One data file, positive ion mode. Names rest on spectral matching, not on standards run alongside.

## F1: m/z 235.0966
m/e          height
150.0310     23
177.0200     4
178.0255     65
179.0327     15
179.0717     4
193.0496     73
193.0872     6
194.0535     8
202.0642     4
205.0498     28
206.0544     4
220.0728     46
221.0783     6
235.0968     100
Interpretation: Likely formula C13H14O4 ([M+H]+, ion C13H15O4+). Likely class: Benzopyrans. Confidence 0.92. Retention 3.6 min.
Assigned peaks: m/z 150.0310 C8H6O3+• | m/z 178.0255 C9H6O4+• | m/z 193.0496 C10H9O4+ | m/z 205.0498 C11H9O4+ | m/z 220.0728 C12H12O4+• | m/z 235.0968 precursor

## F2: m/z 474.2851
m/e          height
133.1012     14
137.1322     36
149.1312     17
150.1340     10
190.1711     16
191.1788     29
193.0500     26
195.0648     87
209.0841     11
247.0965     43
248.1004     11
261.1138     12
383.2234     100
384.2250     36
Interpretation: The ion is C27H40NO6+. Confidence 0.94. Retention 3.9 min.
Assigned peaks: m/z 133.1012 C10H13+ | m/z 137.1322 C10H17+ | m/z 190.1711 C14H22+• | m/z 191.1788 C14H23+ | m/z 193.0500 C10H9O4+ | m/z 195.0648 C10H11O4+ | m/z 247.0965 C14H15O4+ | m/z 383.2234 C27H29NO+•

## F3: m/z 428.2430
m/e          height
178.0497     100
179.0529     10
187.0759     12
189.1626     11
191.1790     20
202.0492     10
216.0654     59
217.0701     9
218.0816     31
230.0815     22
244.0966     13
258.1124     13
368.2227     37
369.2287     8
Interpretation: Formula C25H33NO5, ion [M+H]+. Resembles Stachybomycin E (O=C1NCc2c1cc(O)c1c2OC2(C1)C(C)CCC1C(C)(C)C(OC(C)=O)CCC12C) but not peak for peak; possibly an isomer. Compound class: Organoheterocyclic compounds / Isoindoles and derivatives. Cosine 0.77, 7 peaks. Retention 4.6 min.
Assigned peaks: m/z 178.0497 C9H8NO3+ | m/z 191.1790 C14H23+ | m/z 216.0654 C12H10NO3+ | m/z 218.0816 C12H12NO3+ | m/z 230.0815 C13H12NO3+ | m/z 258.1124 C15H16NO3+ | m/z 368.2227 C23H30NO3+

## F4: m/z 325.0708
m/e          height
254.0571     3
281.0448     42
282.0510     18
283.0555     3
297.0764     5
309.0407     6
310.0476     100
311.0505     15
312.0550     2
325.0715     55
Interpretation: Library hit: Sterigmatocystin; C18H12O6; [M+H]+; COc1cc2c(c3oc4cccc(O)c4c(=O)c13)C1C=COC1O2. Isomers are not excluded. Compound class: Sterigmatocystins. Retention 4.6 min.
Assigned peaks: m/z 281.0448 C16H9O5+ | m/z 297.0764 C17H13O5+ | m/z 310.0476 C17H10O6+• | m/z 325.0715 precursor

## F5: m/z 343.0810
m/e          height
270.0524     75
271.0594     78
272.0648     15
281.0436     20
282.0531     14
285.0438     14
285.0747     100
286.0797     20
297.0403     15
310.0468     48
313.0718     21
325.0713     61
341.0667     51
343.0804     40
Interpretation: The ion is C18H15O7+. Confidence 1.00. Retention 3.8 min.
Assigned peaks: m/z 270.0524 C15H10O5+• | m/z 271.0594 C15H11O5+ | m/z 281.0436 C16H9O5+ | m/z 282.0531 C16H10O5+• | m/z 285.0747 C16H13O5+ | m/z 297.0403 C16H9O6+ | m/z 310.0468 C17H10O6+• | m/z 325.0713 C18H13O6+ | m/z 343.0804 precursor

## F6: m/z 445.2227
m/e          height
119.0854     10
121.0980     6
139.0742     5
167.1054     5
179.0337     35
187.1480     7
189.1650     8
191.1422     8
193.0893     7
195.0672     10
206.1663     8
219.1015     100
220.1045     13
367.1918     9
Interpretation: The ion is C25H33O7+. Confidence 0.93. Retention 4.5 min.
Assigned peaks: m/z 119.0854 C9H11+ | m/z 179.0337 C9H7O4+ | m/z 187.1480 C14H19+ | m/z 191.1422 C13H19O+ | m/z 219.1015 C13H15O3+

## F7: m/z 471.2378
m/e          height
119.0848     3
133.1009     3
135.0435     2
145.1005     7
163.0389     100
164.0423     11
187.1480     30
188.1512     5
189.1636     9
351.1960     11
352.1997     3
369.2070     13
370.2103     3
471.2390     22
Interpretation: The ion is C27H35O7+. Likely class: Benzofurans. Confidence 0.99. Retention 4.6 min.
Assigned peaks: m/z 145.1005 C11H13+ | m/z 163.0389 C9H7O3+ | m/z 187.1480 C14H19+ | m/z 189.1636 C14H21+ | m/z 351.1960 C23H27O3+ | m/z 369.2070 C23H29O4+ | m/z 471.2390 precursor

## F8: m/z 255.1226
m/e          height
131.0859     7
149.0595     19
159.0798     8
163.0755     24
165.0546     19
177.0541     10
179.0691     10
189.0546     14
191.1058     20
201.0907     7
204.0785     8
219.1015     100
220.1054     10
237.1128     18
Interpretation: Likely formula C13H18O5 ([M+H]+, ion C13H19O5+). Confidence 0.93. Retention 4.1 min.
Assigned peaks: m/z 131.0859 C10H11+ | m/z 149.0595 C9H9O2+ | m/z 159.0798 C11H11O+ | m/z 163.0755 C10H11O2+ | m/z 165.0546 C9H9O3+ | m/z 177.0541 C10H9O3+ | m/z 189.0546 C11H9O3+ | m/z 191.1058 C12H15O2+ | m/z 201.0907 C13H13O2+ | m/z 219.1015 C13H15O3+
Chance of each structure for C13H18O5 [M+H]+: Phomalone, CCCC(=O)c1c(OC)cc(O)c(CCO)c1O, p=0.10 | none of these, p=0.90

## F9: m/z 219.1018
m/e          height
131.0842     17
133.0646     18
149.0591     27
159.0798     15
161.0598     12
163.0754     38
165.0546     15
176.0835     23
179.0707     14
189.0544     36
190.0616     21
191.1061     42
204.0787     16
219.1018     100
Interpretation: The ion is C13H15O3+. Confidence 1.00. Retention 3.7 min.
Assigned peaks: m/z 133.0646 C9H9O+ | m/z 149.0591 C9H9O2+ | m/z 159.0798 C11H11O+ | m/z 161.0598 C10H9O2+ | m/z 163.0754 C10H11O2+ | m/z 165.0546 C9H9O3+ | m/z 176.0835 C11H12O2+• | m/z 179.0707 C10H11O3+ | m/z 189.0544 C11H9O3+ | m/z 190.0616 C11H10O3+• | m/z 191.1061 C12H15O2+ | m/z 204.0787 C12H12O3+• | m/z 219.1018 precursor

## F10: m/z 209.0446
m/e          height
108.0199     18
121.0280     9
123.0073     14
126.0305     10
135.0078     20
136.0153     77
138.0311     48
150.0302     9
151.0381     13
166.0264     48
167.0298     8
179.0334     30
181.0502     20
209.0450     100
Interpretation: The ion is C10H9O5+. Confidence 1.00. Retention 3.7 min.
Assigned peaks: m/z 108.0199 C6H4O2+• | m/z 121.0280 C7H5O2+ | m/z 126.0305 C6H6O3+• | m/z 136.0153 C7H4O3+• | m/z 138.0311 C7H6O3+• | m/z 150.0302 C8H6O3+• | m/z 151.0381 C8H7O3+ | m/z 166.0264 C8H6O4+• | m/z 179.0334 C9H7O4+ | m/z 181.0502 C9H9O4+ | m/z 209.0450 precursor
Chance of each structure: 5,6-dimethoxy-1-benzofuran-4,7-dione, COC1=C(OC)C(=O)c2occc2C1=O as [M+H]+, p=0.10 | COC(=O)c1cc(O)cc(OC)c1C(=O)O as [M+H-H2O]+ (in silico), p=0.09 | 4,6-dimethoxy-1-benzofuran-2,3-dione, COc1cc(OC)c2c(c1)OC(=O)C2=O as [M+H]+, p=0.06 | none of these, p=0.75

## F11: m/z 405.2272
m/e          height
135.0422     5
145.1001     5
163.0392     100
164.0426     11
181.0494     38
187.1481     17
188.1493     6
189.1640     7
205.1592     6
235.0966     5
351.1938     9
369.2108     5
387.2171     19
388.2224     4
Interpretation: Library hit: CC1CCC2C(C)(C)C(O)C(O)CC2(C)C12Cc1c(O)cc(CO)c(C=O)c1O2; C23H32O6; [M+H]+. Isomers are not excluded. Belongs to Organoheterocyclic compounds > Benzofurans. Retention 4.0 min.
Assigned peaks: m/z 163.0392 C9H7O3+ | m/z 181.0494 C9H9O4+ | m/z 187.1481 C14H19+ | m/z 189.1640 C14H21+ | m/z 205.1592 C14H21O+ | m/z 387.2171 C23H31O5+

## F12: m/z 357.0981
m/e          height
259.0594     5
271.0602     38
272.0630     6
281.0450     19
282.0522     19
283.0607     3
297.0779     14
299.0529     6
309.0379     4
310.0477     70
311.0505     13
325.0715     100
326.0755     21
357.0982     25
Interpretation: Likely formula C19H16O7 ([M+H]+, ion C19H17O7+). Confidence 0.95. Retention 4.3 min.
Assigned peaks: m/z 259.0594 C14H11O5+ | m/z 271.0602 C15H11O5+ | m/z 281.0450 C16H9O5+ | m/z 282.0522 C16H10O5+• | m/z 310.0477 C17H10O6+• | m/z 325.0715 C18H13O6+ | m/z 357.0982 precursor
Chance of each structure for C19H16O7 [M+H]+: Sterigmatocystin A, COc1cc2c(c3oc4cccc(O)c4c(=O)c13)C1CC(O2)OC1OC, p=0.18 | Oxisterigmatocystin C, COc1cc2c(c3oc4cccc(O)c4c(=O)c13)C1CC(OC)OC1O2, p=0.06 | none of these, p=0.76

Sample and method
Species: Devriesia strelitziicola
Instrument: impact HD
Preparation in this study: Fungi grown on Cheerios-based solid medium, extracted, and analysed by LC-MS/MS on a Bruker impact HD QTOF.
Sample: material: fungal culture extract; medium: Cheerios-based medium
Dataset: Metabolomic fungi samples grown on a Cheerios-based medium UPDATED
Keywords: Metabolomic, fungi, Microbes, Cheerios
MassIVE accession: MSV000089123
